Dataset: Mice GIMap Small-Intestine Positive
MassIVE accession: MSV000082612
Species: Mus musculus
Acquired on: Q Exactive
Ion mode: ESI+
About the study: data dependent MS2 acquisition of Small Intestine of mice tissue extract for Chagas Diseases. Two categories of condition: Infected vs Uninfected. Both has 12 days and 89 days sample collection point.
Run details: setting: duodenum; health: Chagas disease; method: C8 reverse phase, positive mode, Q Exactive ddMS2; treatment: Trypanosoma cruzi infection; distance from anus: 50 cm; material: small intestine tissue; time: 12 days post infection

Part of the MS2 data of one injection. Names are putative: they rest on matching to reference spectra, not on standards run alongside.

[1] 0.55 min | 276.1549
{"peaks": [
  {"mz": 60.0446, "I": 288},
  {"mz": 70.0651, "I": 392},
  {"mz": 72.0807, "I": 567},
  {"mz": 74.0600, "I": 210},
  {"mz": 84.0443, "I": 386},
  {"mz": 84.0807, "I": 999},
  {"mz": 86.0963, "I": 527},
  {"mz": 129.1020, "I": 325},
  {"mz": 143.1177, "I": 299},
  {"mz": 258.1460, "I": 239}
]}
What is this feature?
Likely formula C11H21N3O5 ([M+H]+, ion C11H22N3O5+). Likely class: Carboxylic acids and derivatives.
Peak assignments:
m/z 60.0446 C2H6NO+
m/z 70.0651 C4H8N+
m/z 72.0807 C4H10N+
m/z 74.0600 C3H8NO+
m/z 84.0443 C4H6NO+
m/z 84.0807 C5H10N+
m/z 86.0963 C5H12N+
m/z 129.1020 C6H13N2O+
m/z 143.1177 C7H15N2O+

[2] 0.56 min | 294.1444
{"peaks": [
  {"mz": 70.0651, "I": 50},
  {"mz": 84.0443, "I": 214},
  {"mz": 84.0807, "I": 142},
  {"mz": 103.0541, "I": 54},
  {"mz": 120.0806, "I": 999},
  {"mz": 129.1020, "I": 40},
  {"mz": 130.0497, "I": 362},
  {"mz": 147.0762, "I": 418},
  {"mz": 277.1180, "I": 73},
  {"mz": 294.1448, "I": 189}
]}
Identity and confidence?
Neutral formula C14H19N3O4 ([M+H]+); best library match Phe-Gln, SMILES NC(=O)CCC(NC(=O)C(N)Cc1ccccc1)C(=O)O. Isomers are not excluded.
Peak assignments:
m/z 84.0443 C4H6NO+
m/z 84.0807 C5H10N+
m/z 120.0806 C8H10N+ phenylalanine immonium
m/z 129.1020 C6H13N2O+
m/z 130.0497 C5H8NO3+ from *C(CCC(N)=O)C(=O)O
m/z 147.0762 C5H11N2O3+ from *NC(CCC(N)=O)C(=O)O
m/z 277.1180 C14H17N2O4+ (loss of NH3)
m/z 294.1448 C14H20N3O4+ precursor

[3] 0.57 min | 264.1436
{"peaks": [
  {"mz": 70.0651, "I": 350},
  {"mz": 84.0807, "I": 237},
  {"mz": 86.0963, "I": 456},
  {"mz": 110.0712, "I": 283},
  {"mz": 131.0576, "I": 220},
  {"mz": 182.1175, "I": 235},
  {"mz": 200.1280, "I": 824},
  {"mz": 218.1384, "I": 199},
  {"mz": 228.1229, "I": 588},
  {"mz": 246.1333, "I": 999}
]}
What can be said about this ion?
Likely formula C11H21NO6 ([M+H]+, ion C11H22NO6+). Likely class: Carboxylic acids and derivatives.
Peak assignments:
m/z 70.0651 C4H8N+
m/z 84.0807 C5H10N+
m/z 86.0963 C5H12N+
m/z 182.1175 C10H16NO2+ (loss of CH6O4)
m/z 200.1280 C10H18NO3+ (loss of CH2O2 + H2O)
m/z 218.1384 C10H20NO4+ (loss of CH2O2)
m/z 228.1229 C11H18NO4+ (loss of 2 H2O)
m/z 246.1333 C11H20NO5+ (loss of H2O)
Ranked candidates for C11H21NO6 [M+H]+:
CC(C)CC(NCC(=O)C(O)C(O)CO)C(=O)O, p=0.42
CC(C)CC(NCC1(O)OCC(O)C1O)C(=O)O (in silico), p=0.06
CCC(C)C(NCC(=O)C(O)C(O)CO)C(=O)O, p=0.04
something else, p=0.48

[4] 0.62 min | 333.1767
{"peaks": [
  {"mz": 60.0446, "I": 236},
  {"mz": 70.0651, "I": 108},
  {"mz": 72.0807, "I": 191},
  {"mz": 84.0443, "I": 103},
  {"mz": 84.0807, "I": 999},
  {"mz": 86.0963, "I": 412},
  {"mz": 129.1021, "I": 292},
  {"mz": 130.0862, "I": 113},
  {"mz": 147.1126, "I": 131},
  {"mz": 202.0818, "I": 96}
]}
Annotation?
Likely formula C13H24N4O6 ([M+H]+, ion C13H25N4O6+).
Peak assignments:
m/z 60.0446 C2H6NO+
m/z 70.0651 C4H8N+
m/z 72.0807 C4H10N+
m/z 84.0443 C4H6NO+
m/z 84.0807 C5H10N+
m/z 86.0963 C5H12N+
m/z 129.1021 C6H13N2O+
m/z 130.0862 C6H12NO2+
m/z 147.1126 C6H15N2O2+
m/z 202.0818 C7H12N3O4+

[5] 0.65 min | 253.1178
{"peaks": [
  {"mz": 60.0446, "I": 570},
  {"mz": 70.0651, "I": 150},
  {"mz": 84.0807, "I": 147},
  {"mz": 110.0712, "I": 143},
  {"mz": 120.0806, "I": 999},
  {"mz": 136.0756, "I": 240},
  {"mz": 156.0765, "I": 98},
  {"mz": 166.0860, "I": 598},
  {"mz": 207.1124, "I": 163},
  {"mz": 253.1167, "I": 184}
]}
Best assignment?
[M+H]+ of C12H16N2O4. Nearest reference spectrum Ser-phe, NC(CO)C(=O)NC(Cc1ccccc1)C(=O)O; the fit is partial, so an isomer is as likely.
Peak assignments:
m/z 60.0446 C2H6NO+
m/z 70.0651 C4H8N+
m/z 84.0807 C5H10N+
m/z 120.0806 C8H10N+
m/z 136.0756 C8H10NO+
m/z 166.0860 C9H12NO2+ (loss of C3H5NO2)
m/z 207.1124 C11H15N2O2+ (loss of CH2O2)
m/z 253.1167 C12H17N2O4+ precursor

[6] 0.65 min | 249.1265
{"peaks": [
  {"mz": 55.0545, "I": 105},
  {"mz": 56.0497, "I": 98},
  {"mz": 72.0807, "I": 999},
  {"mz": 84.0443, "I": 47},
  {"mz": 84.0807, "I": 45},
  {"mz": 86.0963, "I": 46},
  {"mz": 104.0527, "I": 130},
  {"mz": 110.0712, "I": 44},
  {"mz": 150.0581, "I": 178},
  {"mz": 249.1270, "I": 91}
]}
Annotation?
C10H20N2O3S, [M+H]+: CSCCC(NC(=O)C(N)C(C)C)C(=O)O or an isomer (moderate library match). Compound class: Carboxylic acids and derivatives.
Peak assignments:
m/z 55.0545 C4H7+
m/z 56.0497 C3H6N+
m/z 72.0807 C4H10N+
m/z 84.0443 C4H6NO+
m/z 84.0807 C5H10N+
m/z 86.0963 C5H12N+
m/z 104.0527 C4H10NS+
m/z 150.0581 C5H12NO2S+ (loss of C5H9NO)
m/z 249.1270 C10H21N2O3S+ precursor

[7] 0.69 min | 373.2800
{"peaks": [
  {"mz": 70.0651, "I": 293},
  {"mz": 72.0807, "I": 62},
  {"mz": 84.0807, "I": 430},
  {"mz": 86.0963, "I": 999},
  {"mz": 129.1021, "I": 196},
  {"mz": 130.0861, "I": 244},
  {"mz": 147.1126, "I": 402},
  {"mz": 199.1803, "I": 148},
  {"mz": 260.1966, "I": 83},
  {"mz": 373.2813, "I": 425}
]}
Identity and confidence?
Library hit: isoleucylisoleucyllysine; C18H36N4O4; [M+H]+; CCC(C)C(N)C(=O)NC(C(=O)NC(CCCCN)C(=O)O)C(C)CC. A positional isomer or stereoisomer could give the same spectrum. Class: Organic Polymers > Polypeptides.
Peak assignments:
m/z 70.0651 C4H8N+
m/z 72.0807 C4H10N+
m/z 84.0807 C5H10N+
m/z 86.0963 C5H12N+
m/z 129.1021 C6H13N2O+
m/z 130.0861 C6H12NO2+
m/z 147.1126 C6H15N2O2+
m/z 199.1803 C11H23N2O+
m/z 260.1966 C12H26N3O3+
m/z 373.2813 C18H37N4O4+ precursor

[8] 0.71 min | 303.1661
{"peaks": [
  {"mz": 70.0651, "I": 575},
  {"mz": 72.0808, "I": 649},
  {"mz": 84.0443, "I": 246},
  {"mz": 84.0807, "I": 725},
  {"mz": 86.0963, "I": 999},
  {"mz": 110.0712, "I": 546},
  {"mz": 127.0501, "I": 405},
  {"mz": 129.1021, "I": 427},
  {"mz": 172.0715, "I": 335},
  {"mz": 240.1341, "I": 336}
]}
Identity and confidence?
Likely formula C12H22N4O5 ([M+H]+, ion C12H23N4O5+).
Peak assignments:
m/z 70.0651 C4H8N+
m/z 72.0808 C4H10N+
m/z 84.0443 C4H6NO+
m/z 84.0807 C5H10N+
m/z 86.0963 C5H12N+
m/z 110.0712 C5H8N3+
m/z 127.0501 C5H7N2O2+
m/z 129.1021 C6H13N2O+
m/z 172.0715 C6H10N3O3+
m/z 240.1341 C11H18N3O3+ (loss of CH5NO2)

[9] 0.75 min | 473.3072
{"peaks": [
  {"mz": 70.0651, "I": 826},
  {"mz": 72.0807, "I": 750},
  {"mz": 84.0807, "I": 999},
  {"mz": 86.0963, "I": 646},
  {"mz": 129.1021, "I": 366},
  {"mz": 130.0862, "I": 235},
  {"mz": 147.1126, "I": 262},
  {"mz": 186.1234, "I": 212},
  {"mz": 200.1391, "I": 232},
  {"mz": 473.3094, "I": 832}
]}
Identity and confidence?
Likely formula C21H40N6O6 ([M+H]+, ion C21H41N6O6+). Likely class: Polypeptides.
Peak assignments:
m/z 70.0651 C4H8N+
m/z 72.0807 C4H10N+
m/z 84.0807 C5H10N+
m/z 86.0963 C5H12N+
m/z 129.1021 C6H13N2O+
m/z 130.0862 C6H12NO2+
m/z 147.1126 C6H15N2O2+
m/z 186.1234 C8H16N3O2+
m/z 200.1391 C9H18N3O2+
m/z 473.3094 C21H41N6O6+ precursor
Ranked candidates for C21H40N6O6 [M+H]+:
CC(C)CC(NC(=O)C(N)CC(N)=O)C(=O)NC(C(=O)NC(CCCCN)C(=O)O)C(C)C (in silico), p=0.17
CCC(C)C(NC(=O)C(N)CC(N)=O)C(=O)NC(C(=O)NC(CCCCN)C(=O)O)C(C)C (in silico), p=0.05
something else, p=0.78

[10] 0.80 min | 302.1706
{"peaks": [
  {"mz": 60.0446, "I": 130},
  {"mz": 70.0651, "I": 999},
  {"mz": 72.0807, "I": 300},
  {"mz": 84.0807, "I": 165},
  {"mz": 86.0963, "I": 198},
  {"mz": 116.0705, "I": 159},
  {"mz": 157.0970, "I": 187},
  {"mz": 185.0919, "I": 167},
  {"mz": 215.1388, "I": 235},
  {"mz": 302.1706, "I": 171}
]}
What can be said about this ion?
Likely formula C13H23N3O5 ([M+H]+, ion C13H24N3O5+). Likely class: Carboxylic acids and derivatives.
Peak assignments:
m/z 60.0446 C2H6NO+
m/z 70.0651 C4H8N+
m/z 72.0807 C4H10N+
m/z 84.0807 C5H10N+
m/z 86.0963 C5H12N+
m/z 116.0705 C5H10NO2+
m/z 157.0970 C7H13N2O2+
m/z 185.0919 C8H13N2O3+
m/z 215.1388 C10H19N2O3+ (loss of C3H5NO2)
m/z 302.1706 C13H24N3O5+ precursor
Ranked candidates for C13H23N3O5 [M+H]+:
Ser-Pro-Val, CC(C)C(NC(=O)C1CCCN1C(=O)C(N)CO)C(=O)O, p=0.15
Ser-Val-Pro, CC(C)C(NC(=O)C(N)CO)C(=O)N1CCCC1C(=O)O, p=0.10
Pro-Ser-Val, CC(C)C(NC(=O)C(CO)NC(=O)C1CCCN1)C(=O)O, p=0.07
something else, p=0.68

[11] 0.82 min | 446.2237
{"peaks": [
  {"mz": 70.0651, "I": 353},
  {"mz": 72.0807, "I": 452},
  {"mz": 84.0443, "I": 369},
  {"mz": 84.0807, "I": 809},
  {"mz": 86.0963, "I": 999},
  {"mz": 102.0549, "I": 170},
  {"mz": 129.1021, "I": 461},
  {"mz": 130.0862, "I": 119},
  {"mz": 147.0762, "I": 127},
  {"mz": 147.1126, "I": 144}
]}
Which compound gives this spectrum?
Likely formula C18H31N5O8 ([M+H]+, ion C18H32N5O8+).
Peak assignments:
m/z 70.0651 C4H8N+
m/z 72.0807 C4H10N+
m/z 84.0443 C4H6NO+
m/z 84.0807 C5H10N+
m/z 86.0963 C5H12N+
m/z 102.0549 C4H8NO2+
m/z 129.1021 C6H13N2O+
m/z 130.0862 C6H12NO2+
m/z 147.0762 C5H11N2O3+
m/z 147.1126 C6H15N2O2+

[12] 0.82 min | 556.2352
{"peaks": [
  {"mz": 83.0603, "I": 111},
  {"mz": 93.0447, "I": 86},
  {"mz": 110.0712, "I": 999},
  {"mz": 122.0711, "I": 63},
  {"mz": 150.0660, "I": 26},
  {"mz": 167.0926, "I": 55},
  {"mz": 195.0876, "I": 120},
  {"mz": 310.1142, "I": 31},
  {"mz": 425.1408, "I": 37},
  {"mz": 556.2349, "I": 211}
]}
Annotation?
Likely formula C22H33N7O10 ([M+H]+, ion C22H34N7O10+).
Peak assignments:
m/z 83.0603 C4H7N2+
m/z 93.0447 C5H5N2+
m/z 110.0712 C5H8N3+
m/z 122.0711 C6H8N3+
m/z 167.0926 C7H11N4O+
m/z 195.0876 C8H11N4O2+
m/z 556.2349 C22H34N7O10+ precursor
Ranked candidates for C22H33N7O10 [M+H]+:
CC(C)CC(NC(=O)C(CC(=O)O)NC(=O)C(CC(=O)O)NC(=O)CNC(=O)C(N)Cc1cnc[nH]1)C(=O)O (in silico), p=0.08
CCC(C)C(NC(=O)C(CC(=O)O)NC(=O)C(CC(=O)O)NC(=O)CNC(=O)C(N)Cc1cnc[nH]1)C(=O)O (in silico), p=0.06
something else, p=0.86

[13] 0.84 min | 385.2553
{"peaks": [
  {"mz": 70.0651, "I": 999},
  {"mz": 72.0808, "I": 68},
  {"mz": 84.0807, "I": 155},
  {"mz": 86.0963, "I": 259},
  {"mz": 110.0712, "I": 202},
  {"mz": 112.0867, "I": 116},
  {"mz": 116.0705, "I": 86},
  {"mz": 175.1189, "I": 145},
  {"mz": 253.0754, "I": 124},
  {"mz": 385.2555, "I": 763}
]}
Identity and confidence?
Likely formula C17H32N6O4 ([M+H]+, ion C17H33N6O4+). Likely class: Polypeptides.
Peak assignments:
m/z 70.0651 C4H8N+
m/z 72.0808 C4H10N+
m/z 84.0807 C5H10N+
m/z 86.0963 C5H12N+
m/z 110.0712 C5H8N3+
m/z 112.0867 C5H10N3+
m/z 116.0705 C5H10NO2+
m/z 175.1189 C6H15N4O2+
m/z 385.2555 C17H33N6O4+ precursor
Ranked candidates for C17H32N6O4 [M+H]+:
leucylprolylarginine, CC(C)CC(N)C(=O)N1CCCC1C(=O)NC(CCCN=C(N)N)C(=O)O, p=0.18
Ile-Pro-Arg, CCC(C)C(N)C(=O)N1CCCC1C(=O)NC(CCCN=C(N)N)C(=O)O, p=0.12
something else, p=0.70

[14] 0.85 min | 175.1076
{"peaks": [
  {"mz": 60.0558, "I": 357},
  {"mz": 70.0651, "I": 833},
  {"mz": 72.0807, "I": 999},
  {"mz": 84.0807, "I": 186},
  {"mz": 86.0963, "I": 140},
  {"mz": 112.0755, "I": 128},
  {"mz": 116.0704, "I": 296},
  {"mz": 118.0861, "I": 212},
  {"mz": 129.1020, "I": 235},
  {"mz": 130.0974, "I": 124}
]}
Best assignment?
Likely formula C7H14N2O3 ([M+H]+, ion C7H15N2O3+). Likely class: Carboxylic acids and derivatives.
Peak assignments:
m/z 70.0651 C4H8N+
m/z 72.0807 C4H10N+
m/z 84.0807 C5H10N+ (loss of C2H5NO3)
m/z 86.0963 C5H12N+ (loss of C2H3NO3)
m/z 112.0755 C6H10NO+ (loss of CH5NO2)
m/z 116.0704 C5H10NO2+ (loss of C2H5NO)
m/z 118.0861 C5H12NO2+ (loss of C2H3NO)
m/z 129.1020 C6H13N2O+ (loss of CH2O2)
Ranked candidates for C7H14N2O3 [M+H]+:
Gly-Val, CC(C)C(NC(=O)CN)C(=O)O, p=0.49
something else, p=0.51

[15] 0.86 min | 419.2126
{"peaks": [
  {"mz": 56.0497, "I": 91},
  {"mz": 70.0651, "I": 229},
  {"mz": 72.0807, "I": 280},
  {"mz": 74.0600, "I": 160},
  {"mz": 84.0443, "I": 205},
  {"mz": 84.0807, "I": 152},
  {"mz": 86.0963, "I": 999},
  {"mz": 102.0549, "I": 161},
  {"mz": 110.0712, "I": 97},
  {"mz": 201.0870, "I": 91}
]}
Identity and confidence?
Likely formula C17H30N4O8 ([M+H]+, ion C17H31N4O8+).
Peak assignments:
m/z 56.0497 C3H6N+
m/z 70.0651 C4H8N+
m/z 72.0807 C4H10N+
m/z 74.0600 C3H8NO+
m/z 84.0443 C4H6NO+
m/z 84.0807 C5H10N+
m/z 86.0963 C5H12N+
m/z 102.0549 C4H8NO2+
m/z 110.0712 C5H8N3+
m/z 201.0870 C8H13N2O4+

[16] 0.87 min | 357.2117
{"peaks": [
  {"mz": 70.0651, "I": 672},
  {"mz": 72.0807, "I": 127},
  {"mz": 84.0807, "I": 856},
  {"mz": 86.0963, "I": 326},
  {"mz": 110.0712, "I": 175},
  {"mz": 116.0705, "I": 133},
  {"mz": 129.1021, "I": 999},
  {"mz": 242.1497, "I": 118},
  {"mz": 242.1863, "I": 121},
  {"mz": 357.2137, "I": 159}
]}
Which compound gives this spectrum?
Likely formula C16H28N4O5 ([M+H]+, ion C16H29N4O5+). Likely class: Carboxylic acids and derivatives.
Peak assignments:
m/z 70.0651 C4H8N+
m/z 72.0807 C4H10N+
m/z 84.0807 C5H10N+
m/z 86.0963 C5H12N+
m/z 110.0712 C5H8N3+
m/z 116.0705 C5H10NO2+
m/z 129.1021 C6H13N2O+
m/z 242.1497 C11H20N3O3+
m/z 242.1863 C12H24N3O2+
m/z 357.2137 C16H29N4O5+ precursor
Ranked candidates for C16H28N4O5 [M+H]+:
CC(=O)NC(C)C(=O)NC(CCCCN)C(=O)N1CCCC1C(=O)O (in silico), p=0.18
something else, p=0.82

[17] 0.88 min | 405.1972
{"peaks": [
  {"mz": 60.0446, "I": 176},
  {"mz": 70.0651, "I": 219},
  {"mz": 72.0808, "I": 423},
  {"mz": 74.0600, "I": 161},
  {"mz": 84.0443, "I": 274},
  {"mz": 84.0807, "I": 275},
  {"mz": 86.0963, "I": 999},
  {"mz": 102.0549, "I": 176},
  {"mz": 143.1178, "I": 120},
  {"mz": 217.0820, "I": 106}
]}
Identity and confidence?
Likely formula C16H28N4O8 ([M+H]+, ion C16H29N4O8+).
Peak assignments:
m/z 60.0446 C2H6NO+
m/z 70.0651 C4H8N+
m/z 72.0808 C4H10N+
m/z 74.0600 C3H8NO+
m/z 84.0443 C4H6NO+
m/z 84.0807 C5H10N+
m/z 86.0963 C5H12N+
m/z 102.0549 C4H8NO2+
m/z 143.1178 C7H15N2O+
m/z 217.0820 C8H13N2O5+

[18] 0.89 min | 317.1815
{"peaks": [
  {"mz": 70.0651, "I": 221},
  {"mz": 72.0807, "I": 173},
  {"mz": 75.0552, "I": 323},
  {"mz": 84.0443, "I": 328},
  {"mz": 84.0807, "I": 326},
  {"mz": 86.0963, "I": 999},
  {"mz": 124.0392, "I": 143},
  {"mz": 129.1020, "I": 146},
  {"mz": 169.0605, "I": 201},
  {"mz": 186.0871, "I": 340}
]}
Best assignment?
Likely formula C13H24N4O5 ([M+H]+, ion C13H25N4O5+). Likely class: Carboxylic acids and derivatives.
Peak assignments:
m/z 70.0651 C4H8N+
m/z 72.0807 C4H10N+
m/z 75.0552 C2H7N2O+
m/z 84.0443 C4H6NO+
m/z 84.0807 C5H10N+
m/z 86.0963 C5H12N+
m/z 124.0392 C6H6NO2+
m/z 129.1020 C6H13N2O+
m/z 169.0605 C7H9N2O3+
m/z 186.0871 C7H12N3O3+
Ranked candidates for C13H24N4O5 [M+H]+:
Gly-Gln-Ile, CCC(C)C(NC(=O)C(CCC(N)=O)NC(=O)CN)C(=O)O, p=0.31
Gly-Gln-Leu, CC(C)CC(NC(=O)C(CCC(N)=O)NC(=O)CN)C(=O)O, p=0.05
something else, p=0.64

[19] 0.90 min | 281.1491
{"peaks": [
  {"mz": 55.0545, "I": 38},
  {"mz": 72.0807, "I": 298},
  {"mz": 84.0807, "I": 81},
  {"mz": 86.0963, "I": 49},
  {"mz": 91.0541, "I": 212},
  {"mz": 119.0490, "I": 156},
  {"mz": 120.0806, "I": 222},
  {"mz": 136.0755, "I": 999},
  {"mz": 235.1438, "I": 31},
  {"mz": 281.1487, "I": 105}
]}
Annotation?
[M+H]+ of C14H20N2O4. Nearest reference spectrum Tyrosyl-Valine, c1cc(CC(N)C(=O)NC(C(=O)O)C(C)C)ccc1O; the fit is partial, so an isomer is as likely. Compound class: Organic acids and derivatives > Carboxylic acids and derivatives.
Peak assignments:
m/z 72.0807 C4H10N+
m/z 86.0963 C5H12N+
m/z 91.0541 C7H7+
m/z 119.0490 C8H7O+
m/z 136.0755 C8H10NO+
m/z 235.1438 C13H19N2O2+ (loss of CH2O2)
m/z 281.1487 C14H21N2O4+ precursor

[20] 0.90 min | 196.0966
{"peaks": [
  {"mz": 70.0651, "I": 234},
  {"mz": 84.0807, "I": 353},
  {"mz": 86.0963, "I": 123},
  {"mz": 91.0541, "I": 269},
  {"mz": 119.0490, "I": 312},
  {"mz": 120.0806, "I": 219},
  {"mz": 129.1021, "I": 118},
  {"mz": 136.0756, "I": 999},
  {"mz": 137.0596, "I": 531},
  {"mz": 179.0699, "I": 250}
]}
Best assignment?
Tentative: Tyrosine methyl ester (C10H13NO3, [M+H]+), Oc1ccc(CC(N)C(=O)OC)cc1, or a close isomer.
Peak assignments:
m/z 91.0541 C7H7+
m/z 119.0490 C8H7O+ (loss of C2H7NO2)
m/z 136.0756 C8H10NO+ (loss of C2H4O2)
m/z 137.0596 C8H9O2+ (loss of C2H5NO)
m/z 179.0699 C10H11O3+ (loss of NH3)

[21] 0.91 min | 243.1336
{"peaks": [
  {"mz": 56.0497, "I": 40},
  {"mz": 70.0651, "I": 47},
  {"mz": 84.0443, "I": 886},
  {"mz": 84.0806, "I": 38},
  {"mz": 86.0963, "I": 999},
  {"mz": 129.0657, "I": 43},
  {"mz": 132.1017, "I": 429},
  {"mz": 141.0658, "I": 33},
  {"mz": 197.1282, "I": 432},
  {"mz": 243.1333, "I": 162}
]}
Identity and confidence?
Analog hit: Pyroglutamylvaline | CC(C)C(NC(=O)C1CCC(=O)N1)C(=O)O | [M+H]+ | delta +14.0157 | +CH2. Formula C11H18N2O4, [M+H]+. Suggests one more CH2 (methylated form or homolog). The formula is firmer than the structure.
Peak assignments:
m/z 56.0497 C3H6N+
m/z 70.0651 C4H8N+
m/z 84.0443 C4H6NO+
m/z 84.0806 C5H10N+
m/z 86.0963 C5H12N+
m/z 129.0657 C5H9N2O2+
m/z 132.1017 C6H14NO2+
m/z 197.1282 C10H17N2O2+ (loss of CH2O2)
m/z 243.1333 C11H19N2O4+ precursor

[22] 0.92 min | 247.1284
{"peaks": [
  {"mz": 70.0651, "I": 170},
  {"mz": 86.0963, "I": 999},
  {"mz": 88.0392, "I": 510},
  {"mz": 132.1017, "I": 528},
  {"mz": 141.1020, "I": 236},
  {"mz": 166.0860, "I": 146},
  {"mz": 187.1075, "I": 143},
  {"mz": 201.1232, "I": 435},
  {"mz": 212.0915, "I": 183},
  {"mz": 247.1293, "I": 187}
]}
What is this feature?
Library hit: aspartylleucine; C10H18N2O5; [M+H]+; CC(C)CC(NC(=O)C(N)CC(=O)O)C(=O)O. No standard was run, so an isomer is possible.
Peak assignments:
m/z 70.0651 C4H8N+
m/z 86.0963 C5H12N+
m/z 88.0392 C3H6NO2+
m/z 132.1017 C6H14NO2+
m/z 141.1020 C7H13N2O+
m/z 166.0860 C9H12NO2+ (loss of CH7NO3)
m/z 187.1075 C8H15N2O3+ (loss of C2H4O2)
m/z 201.1232 C9H17N2O3+ (loss of CH2O2)
m/z 212.0915 C10H14NO4+ (loss of H2O + NH3)
m/z 247.1293 C10H19N2O5+ precursor

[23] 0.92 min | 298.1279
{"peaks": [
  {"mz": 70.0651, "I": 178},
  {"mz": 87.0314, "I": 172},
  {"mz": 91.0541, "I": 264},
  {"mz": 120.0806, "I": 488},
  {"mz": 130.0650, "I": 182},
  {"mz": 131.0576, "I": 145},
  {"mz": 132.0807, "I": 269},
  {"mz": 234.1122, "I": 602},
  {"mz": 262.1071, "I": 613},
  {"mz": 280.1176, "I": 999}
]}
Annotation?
Likely formula C14H19NO6 ([M+H]+, ion C14H20NO6+). Likely class: Carboxylic acids and derivatives.
Peak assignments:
m/z 70.0651 C4H8N+
m/z 91.0541 C7H7+
m/z 120.0806 C8H10N+
m/z 130.0650 C9H8N+
m/z 132.0807 C9H10N+
m/z 234.1122 C13H16NO3+ (loss of CH2O2 + H2O)
m/z 262.1071 C14H16NO4+ (loss of 2 H2O)
m/z 280.1176 C14H18NO5+ (loss of H2O)
Ranked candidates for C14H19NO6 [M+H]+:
O=C(O)C(Cc1ccccc1)NCC1(O)OCC(O)C1O, p=0.24
O=C(O)C(Cc1ccccc1)NCC(=O)C(O)C(O)CO, p=0.19
something else, p=0.57

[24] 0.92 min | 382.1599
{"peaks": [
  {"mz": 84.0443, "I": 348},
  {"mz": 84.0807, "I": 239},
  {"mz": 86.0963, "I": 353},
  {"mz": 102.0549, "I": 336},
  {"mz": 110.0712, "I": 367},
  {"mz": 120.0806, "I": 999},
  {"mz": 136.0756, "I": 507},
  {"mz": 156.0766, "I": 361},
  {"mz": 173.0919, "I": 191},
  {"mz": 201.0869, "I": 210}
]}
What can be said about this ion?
Likely formula C17H23N3O7 ([M+H]+, ion C17H24N3O7+).
Peak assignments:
m/z 84.0443 C4H6NO+
m/z 84.0807 C5H10N+
m/z 86.0963 C5H12N+
m/z 102.0549 C4H8NO2+
m/z 110.0712 C5H8N3+
m/z 120.0806 C8H10N+
m/z 136.0756 C8H10NO+
m/z 156.0766 C6H10N3O2+
m/z 173.0919 C7H13N2O3+
m/z 201.0869 C8H13N2O4+
Ranked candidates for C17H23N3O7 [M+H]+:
Phe-Glu-Ser, NC(Cc1ccccc1)C(=O)NC(CCC(=O)O)C(=O)NC(CO)C(=O)O, p=0.24
Glu-Phe-Ser, NC(CCC(=O)O)C(=O)NC(Cc1ccccc1)C(=O)NC(CO)C(=O)O, p=0.10
something else, p=0.66

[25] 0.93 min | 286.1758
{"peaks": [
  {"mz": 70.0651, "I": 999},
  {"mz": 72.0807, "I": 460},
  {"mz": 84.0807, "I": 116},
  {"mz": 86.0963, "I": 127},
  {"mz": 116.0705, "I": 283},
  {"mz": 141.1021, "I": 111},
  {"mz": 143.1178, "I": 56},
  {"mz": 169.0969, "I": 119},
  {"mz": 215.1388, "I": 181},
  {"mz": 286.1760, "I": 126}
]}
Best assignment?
Likely formula C13H23N3O4 ([M+H]+, ion C13H24N3O4+). Likely class: Carboxylic acids and derivatives.
Peak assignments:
m/z 70.0651 C4H8N+
m/z 72.0807 C4H10N+
m/z 84.0807 C5H10N+
m/z 86.0963 C5H12N+
m/z 116.0705 C5H10NO2+
m/z 141.1021 C7H13N2O+
m/z 143.1178 C7H15N2O+
m/z 169.0969 C8H13N2O2+
m/z 215.1388 C10H19N2O3+ (loss of C3H5NO)
m/z 286.1760 C13H24N3O4+ precursor
Ranked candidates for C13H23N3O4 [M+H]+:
Ala-Val-Pro, CC(N)C(=O)NC(C(=O)N1CCCC1C(=O)O)C(C)C, p=0.30
something else, p=0.70

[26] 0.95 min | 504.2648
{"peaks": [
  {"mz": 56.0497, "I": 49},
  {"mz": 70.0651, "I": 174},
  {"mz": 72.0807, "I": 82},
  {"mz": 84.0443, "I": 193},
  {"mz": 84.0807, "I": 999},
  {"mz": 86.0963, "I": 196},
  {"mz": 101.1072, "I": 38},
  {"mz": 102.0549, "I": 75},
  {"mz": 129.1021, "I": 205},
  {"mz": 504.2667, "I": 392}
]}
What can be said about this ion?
Composition C21H38N5O9+; not identified further. Likely class: Polypeptides.
Peak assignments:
m/z 56.0497 C3H6N+
m/z 70.0651 C4H8N+
m/z 72.0807 C4H10N+
m/z 84.0443 C4H6NO+
m/z 84.0807 C5H10N+
m/z 86.0963 C5H12N+
m/z 102.0549 C4H8NO2+
m/z 129.1021 C6H13N2O+
m/z 504.2667 C21H38N5O9+ precursor

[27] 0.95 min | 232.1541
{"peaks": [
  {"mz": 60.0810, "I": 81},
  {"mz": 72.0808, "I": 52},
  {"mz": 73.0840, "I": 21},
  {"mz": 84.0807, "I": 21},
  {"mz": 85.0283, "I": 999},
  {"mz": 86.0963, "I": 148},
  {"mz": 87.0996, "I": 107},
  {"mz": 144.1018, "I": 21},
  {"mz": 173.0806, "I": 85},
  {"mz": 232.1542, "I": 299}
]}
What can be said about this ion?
[M]+ of CAR 4:0, C11H22NO4; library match, given at the level the spectrum supports. Branching and the place of the chain on the backbone are not determined. Class: acylcarnitine.
Peak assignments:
m/z 60.0810 C3H10N+
m/z 85.0283 C4H5O2+
m/z 144.1018 C7H14NO2+ (loss of C4H8O2)
m/z 173.0806 C8H13O4+ (loss of C3H9N)
m/z 232.1542 C11H22NO4+ precursor

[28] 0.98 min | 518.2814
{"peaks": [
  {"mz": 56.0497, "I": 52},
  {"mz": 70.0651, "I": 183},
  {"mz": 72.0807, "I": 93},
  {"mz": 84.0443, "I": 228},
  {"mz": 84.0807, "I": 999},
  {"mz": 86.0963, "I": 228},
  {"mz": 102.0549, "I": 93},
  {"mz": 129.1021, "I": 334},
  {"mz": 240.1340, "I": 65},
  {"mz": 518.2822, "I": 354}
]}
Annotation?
Composition C22H40N5O9+; not identified further. Likely class: Polypeptides.
Peak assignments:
m/z 56.0497 C3H6N+
m/z 70.0651 C4H8N+
m/z 72.0807 C4H10N+
m/z 84.0443 C4H6NO+
m/z 84.0807 C5H10N+
m/z 86.0963 C5H12N+
m/z 102.0549 C4H8NO2+
m/z 129.1021 C6H13N2O+
m/z 240.1340 C11H18N3O3+
m/z 518.2822 C22H40N5O9+ precursor

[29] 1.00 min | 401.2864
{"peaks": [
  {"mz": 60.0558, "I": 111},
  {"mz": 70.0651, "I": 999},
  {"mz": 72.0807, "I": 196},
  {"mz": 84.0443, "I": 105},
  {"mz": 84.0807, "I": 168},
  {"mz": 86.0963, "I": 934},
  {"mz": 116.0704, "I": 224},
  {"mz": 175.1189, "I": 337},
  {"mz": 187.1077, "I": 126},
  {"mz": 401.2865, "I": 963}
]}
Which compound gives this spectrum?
Level 3: C18H36N6O4 | [M+H]+ | leucylisoleucylarginine or isomer | C(N)(N)=NCCCC(NC(=O)C(NC(=O)C(N)CC(C)C)C(C)CC)C(=O)O The spectrum does not separate it from leucylleucylarginine (CC(C)CC(N)C(=O)NC(CC(C)C)C(=O)NC(CCCN=C(N)N)C(=O)O). Compound class: Organic Polymers / Polypeptides.
Peak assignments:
m/z 70.0651 C4H8N+
m/z 72.0807 C4H10N+
m/z 84.0443 C4H6NO+
m/z 84.0807 C5H10N+
m/z 86.0963 C5H12N+
m/z 116.0704 C5H10NO2+
m/z 175.1189 C6H15N4O2+
m/z 187.1077 C8H15N2O3+
m/z 401.2865 C18H37N6O4+ precursor

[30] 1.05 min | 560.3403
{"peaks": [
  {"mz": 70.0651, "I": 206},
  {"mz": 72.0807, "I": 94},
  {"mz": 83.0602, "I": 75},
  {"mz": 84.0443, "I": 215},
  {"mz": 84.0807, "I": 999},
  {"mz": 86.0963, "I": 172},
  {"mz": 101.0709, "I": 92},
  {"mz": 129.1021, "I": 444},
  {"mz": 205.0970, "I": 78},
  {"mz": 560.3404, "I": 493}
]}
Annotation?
Composition C24H46N7O8+; not identified further. Likely class: Carboxylic acids and derivatives.
Peak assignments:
m/z 70.0651 C4H8N+
m/z 72.0807 C4H10N+
m/z 83.0602 C4H7N2+
m/z 84.0443 C4H6NO+
m/z 84.0807 C5H10N+
m/z 86.0963 C5H12N+
m/z 101.0709 C4H9N2O+
m/z 129.1021 C6H13N2O+
m/z 205.0970 C11H13N2O2+
m/z 560.3404 C24H46N7O8+ precursor

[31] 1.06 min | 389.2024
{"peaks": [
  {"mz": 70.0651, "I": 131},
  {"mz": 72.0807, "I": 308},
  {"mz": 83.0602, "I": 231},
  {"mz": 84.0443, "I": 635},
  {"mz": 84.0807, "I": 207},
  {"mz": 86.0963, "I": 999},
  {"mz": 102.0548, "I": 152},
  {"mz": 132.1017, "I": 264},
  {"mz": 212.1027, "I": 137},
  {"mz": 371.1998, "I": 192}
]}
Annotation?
Likely formula C16H28N4O7 ([M+H]+, ion C16H29N4O7+).
Peak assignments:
m/z 70.0651 C4H8N+
m/z 72.0807 C4H10N+
m/z 83.0602 C4H7N2+
m/z 84.0443 C4H6NO+
m/z 84.0807 C5H10N+
m/z 86.0963 C5H12N+
m/z 102.0548 C4H8NO2+
m/z 132.1017 C6H14NO2+
m/z 212.1027 C9H14N3O3+
Ranked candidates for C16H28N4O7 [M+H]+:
Gln-Glu-Ile, CCC(C)C(NC(=O)C(CCC(=O)O)NC(=O)C(N)CCC(N)=O)C(=O)O, p=0.06
Glu-Gln-Ile, CCC(C)C(NC(=O)C(CCC(N)=O)NC(=O)C(N)CCC(=O)O)C(=O)O, p=0.04
something else, p=0.90

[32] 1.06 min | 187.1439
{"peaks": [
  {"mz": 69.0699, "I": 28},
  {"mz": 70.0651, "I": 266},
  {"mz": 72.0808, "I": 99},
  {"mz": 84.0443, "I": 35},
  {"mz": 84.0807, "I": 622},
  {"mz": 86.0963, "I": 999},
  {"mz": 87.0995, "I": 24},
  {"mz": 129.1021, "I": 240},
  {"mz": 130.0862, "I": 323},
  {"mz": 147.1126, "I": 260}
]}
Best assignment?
Composition C9H19N2O2+; not identified further. Likely class: Carboxylic acids and derivatives.
Peak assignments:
m/z 70.0651 C4H8N+
m/z 72.0808 C4H10N+
m/z 84.0807 C5H10N+
m/z 86.0963 C5H12N+
m/z 129.1021 C6H13N2O+ (loss of C3H6O)
m/z 130.0862 C6H12NO2+ (loss of C3H7N)
m/z 147.1126 C6H15N2O2+ (loss of C3H4)

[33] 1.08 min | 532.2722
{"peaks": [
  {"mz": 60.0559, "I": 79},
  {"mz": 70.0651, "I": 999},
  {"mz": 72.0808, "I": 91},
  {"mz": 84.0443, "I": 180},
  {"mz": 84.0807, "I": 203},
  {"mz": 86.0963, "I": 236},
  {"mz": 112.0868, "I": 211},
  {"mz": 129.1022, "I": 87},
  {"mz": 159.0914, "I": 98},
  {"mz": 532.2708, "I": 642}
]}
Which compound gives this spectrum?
Ion C21H38N7O9+; neutral C21H37N7O9, RDBE 7; structure open.
Peak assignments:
m/z 70.0651 C4H8N+
m/z 72.0808 C4H10N+
m/z 84.0443 C4H6NO+
m/z 84.0807 C5H10N+
m/z 86.0963 C5H12N+
m/z 112.0868 C5H10N3+
m/z 129.1022 C6H13N2O+
m/z 159.0914 C10H11N2+
m/z 532.2708 C21H38N7O9+ precursor

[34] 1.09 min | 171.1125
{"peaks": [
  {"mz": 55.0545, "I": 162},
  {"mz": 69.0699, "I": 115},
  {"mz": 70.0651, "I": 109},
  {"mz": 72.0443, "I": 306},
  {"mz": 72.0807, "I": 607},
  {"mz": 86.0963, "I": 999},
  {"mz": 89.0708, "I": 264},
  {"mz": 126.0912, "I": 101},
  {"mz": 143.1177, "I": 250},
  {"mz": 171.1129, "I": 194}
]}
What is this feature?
Composition C8H15N2O2+; not identified further.
Peak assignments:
m/z 55.0545 C4H7+
m/z 69.0699 C5H9+
m/z 70.0651 C4H8N+
m/z 72.0443 C3H6NO+ (loss of C5H9NO)
m/z 72.0807 C4H10N+ (loss of C4H5NO2)
m/z 86.0963 C5H12N+ (loss of C3H3NO2)
m/z 89.0708 C3H9N2O+ (loss of C5H6O)
m/z 126.0912 C7H12NO+ (loss of CH3NO)
m/z 143.1177 C7H15N2O+ (loss of CO)
m/z 171.1129 C8H15N2O2+ precursor

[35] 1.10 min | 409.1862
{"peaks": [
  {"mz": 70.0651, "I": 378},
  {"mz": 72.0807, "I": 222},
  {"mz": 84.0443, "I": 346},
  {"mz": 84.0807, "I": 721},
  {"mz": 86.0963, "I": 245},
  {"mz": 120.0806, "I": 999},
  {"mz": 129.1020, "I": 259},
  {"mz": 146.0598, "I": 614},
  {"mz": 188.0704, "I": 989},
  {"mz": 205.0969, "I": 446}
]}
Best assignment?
Composition C22H25N4O4+; not identified further.
Peak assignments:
m/z 70.0651 C4H8N+
m/z 72.0807 C4H10N+
m/z 84.0443 C4H6NO+
m/z 84.0807 C5H10N+
m/z 86.0963 C5H12N+
m/z 120.0806 C8H10N+
m/z 129.1020 C6H13N2O+
m/z 146.0598 C9H8NO+
m/z 188.0704 C11H10NO2+
m/z 205.0969 C11H13N2O2+
Ranked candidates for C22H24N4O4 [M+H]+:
NCC(=O)NC(Cc1ccccc1)C(=O)NC(Cc1c[nH]c2ccccc12)C(=O)O, p=0.18
NC(Cc1ccccc1)C(=O)NCC(=O)NC(Cc1c[nH]c2ccccc12)C(=O)O, p=0.09
something else, p=0.73

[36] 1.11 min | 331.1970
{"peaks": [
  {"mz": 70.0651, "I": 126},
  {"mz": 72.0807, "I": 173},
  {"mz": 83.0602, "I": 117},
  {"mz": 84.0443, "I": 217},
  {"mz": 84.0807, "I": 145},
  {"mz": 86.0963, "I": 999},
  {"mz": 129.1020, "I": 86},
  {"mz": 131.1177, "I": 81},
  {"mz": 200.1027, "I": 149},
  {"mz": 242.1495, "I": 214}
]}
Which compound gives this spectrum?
Likely formula C14H26N4O5 ([M+H]+, ion C14H27N4O5+).
Peak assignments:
m/z 70.0651 C4H8N+
m/z 72.0807 C4H10N+
m/z 83.0602 C4H7N2+
m/z 84.0443 C4H6NO+
m/z 84.0807 C5H10N+
m/z 86.0963 C5H12N+
m/z 129.1020 C6H13N2O+
m/z 131.1177 C6H15N2O+
m/z 200.1027 C8H14N3O3+
m/z 242.1495 C11H20N3O3+ (loss of C3H7NO2)
Ranked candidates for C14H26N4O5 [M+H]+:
Leu-Gln-Ala, CC(C)CC(N)C(=O)NC(CCC(N)=O)C(=O)NC(C)C(=O)O, p=0.16
Ile-Gln-Ala, CCC(C)C(N)C(=O)NC(CCC(N)=O)C(=O)NC(C)C(=O)O, p=0.06
something else, p=0.78

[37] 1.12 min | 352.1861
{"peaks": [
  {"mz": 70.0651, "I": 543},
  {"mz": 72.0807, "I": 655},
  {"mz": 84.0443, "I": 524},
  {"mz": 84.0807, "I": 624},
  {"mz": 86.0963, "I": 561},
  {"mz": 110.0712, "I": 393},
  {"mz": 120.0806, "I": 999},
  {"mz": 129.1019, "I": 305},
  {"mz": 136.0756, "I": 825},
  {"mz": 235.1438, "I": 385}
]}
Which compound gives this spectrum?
Likely formula C17H25N3O5 ([M+H]+, ion C17H26N3O5+).
Peak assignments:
m/z 70.0651 C4H8N+
m/z 72.0807 C4H10N+
m/z 84.0443 C4H6NO+
m/z 84.0807 C5H10N+
m/z 86.0963 C5H12N+
m/z 110.0712 C5H8N3+
m/z 120.0806 C8H10N+
m/z 129.1019 C6H13N2O+
m/z 136.0756 C8H10NO+
m/z 235.1438 C13H19N2O2+

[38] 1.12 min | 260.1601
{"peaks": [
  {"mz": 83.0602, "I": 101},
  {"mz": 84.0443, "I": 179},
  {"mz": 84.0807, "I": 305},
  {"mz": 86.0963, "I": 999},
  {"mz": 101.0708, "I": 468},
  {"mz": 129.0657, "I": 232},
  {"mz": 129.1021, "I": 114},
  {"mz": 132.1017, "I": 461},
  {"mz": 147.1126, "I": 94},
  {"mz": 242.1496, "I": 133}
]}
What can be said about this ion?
Likely formula C11H21N3O4 ([M+H]+, ion C11H22N3O4+). Likely class: Carboxylic acids and derivatives.
Peak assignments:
m/z 83.0602 C4H7N2+
m/z 84.0443 C4H6NO+
m/z 84.0807 C5H10N+
m/z 86.0963 C5H12N+
m/z 101.0708 C4H9N2O+
m/z 129.0657 C5H9N2O2+
m/z 129.1021 C6H13N2O+
m/z 132.1017 C6H14NO2+
m/z 147.1126 C6H15N2O2+
m/z 242.1496 C11H20N3O3+ (loss of H2O)
